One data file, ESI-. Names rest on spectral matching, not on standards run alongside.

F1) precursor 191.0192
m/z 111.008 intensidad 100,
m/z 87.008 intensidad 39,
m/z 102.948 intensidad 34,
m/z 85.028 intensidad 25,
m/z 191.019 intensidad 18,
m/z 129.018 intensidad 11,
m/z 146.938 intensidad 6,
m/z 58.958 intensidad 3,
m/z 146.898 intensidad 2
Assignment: Putatively Citric acid (C6H8O7, [M-H]-): O=C(O)CC(O)(CC(=O)O)C(=O)O Stereochemistry is not determined. Retention time: 14.9 min. CE 30.
Assigned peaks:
m/z 85.028 C4H5O2- (C2H2O5 lost)
m/z 87.008 C3H3O3- (C3H4O4 lost)
m/z 111.008 C5H3O3- (CH4O4 lost)
m/z 129.018 C5H5O4- (CH2O3 lost)
m/z 191.019 C6H7O7- (precursor)

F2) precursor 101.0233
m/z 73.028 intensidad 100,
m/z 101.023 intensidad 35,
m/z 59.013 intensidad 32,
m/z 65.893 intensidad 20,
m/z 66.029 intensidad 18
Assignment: Composition C4H5O3-; not identified further. Retention time: 14.9 min. CE 30.
Assigned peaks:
m/z 59.013 C2H3O2- (C2H2O lost)
m/z 73.028 C3H5O2- (CO lost)
m/z 101.023 C4H5O3- (precursor)

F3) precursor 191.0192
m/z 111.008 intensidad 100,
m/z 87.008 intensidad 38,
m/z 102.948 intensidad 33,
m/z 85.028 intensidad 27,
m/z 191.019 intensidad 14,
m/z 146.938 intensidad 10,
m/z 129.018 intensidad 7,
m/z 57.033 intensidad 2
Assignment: Putatively Citric acid (C6H8O7, [M-H]-): O=C(O)CC(O)(CC(=O)O)C(=O)O Stereochemistry is not determined. Retention time: 15.0 min. CE 30.
Assigned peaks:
m/z 57.033 C3H5O- (C3H2O6 lost)
m/z 85.028 C4H5O2- (C2H2O5 lost)
m/z 87.008 C3H3O3- (C3H4O4 lost)
m/z 111.008 C5H3O3- (CH4O4 lost)
m/z 129.018 C5H5O4- (CH2O3 lost)
m/z 191.019 C6H7O7- (precursor)

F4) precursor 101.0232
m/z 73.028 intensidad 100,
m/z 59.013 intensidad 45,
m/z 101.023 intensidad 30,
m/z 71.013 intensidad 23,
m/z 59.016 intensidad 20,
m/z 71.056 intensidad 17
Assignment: Composition C4H5O3-; not identified further. Retention time: 15.0 min. CE 30.
Assigned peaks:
m/z 59.013 C2H3O2- (C2H2O lost)
m/z 71.013 C3H3O2- (CH2O lost)
m/z 73.028 C3H5O2- (CO lost)
m/z 101.023 C4H5O3- (precursor)

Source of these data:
Source: Arabidopsis thaliana
Mass spectrometer: Thermo Q Exactive HF hybrid Orbitrap
Preparation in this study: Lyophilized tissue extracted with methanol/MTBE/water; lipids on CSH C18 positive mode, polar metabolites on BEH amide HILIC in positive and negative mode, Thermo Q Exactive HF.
Method: HILIC amide, negative mode
Material: plant tissue
Dataset: Arabidopsis Nit1 knockout metabolomics
Repository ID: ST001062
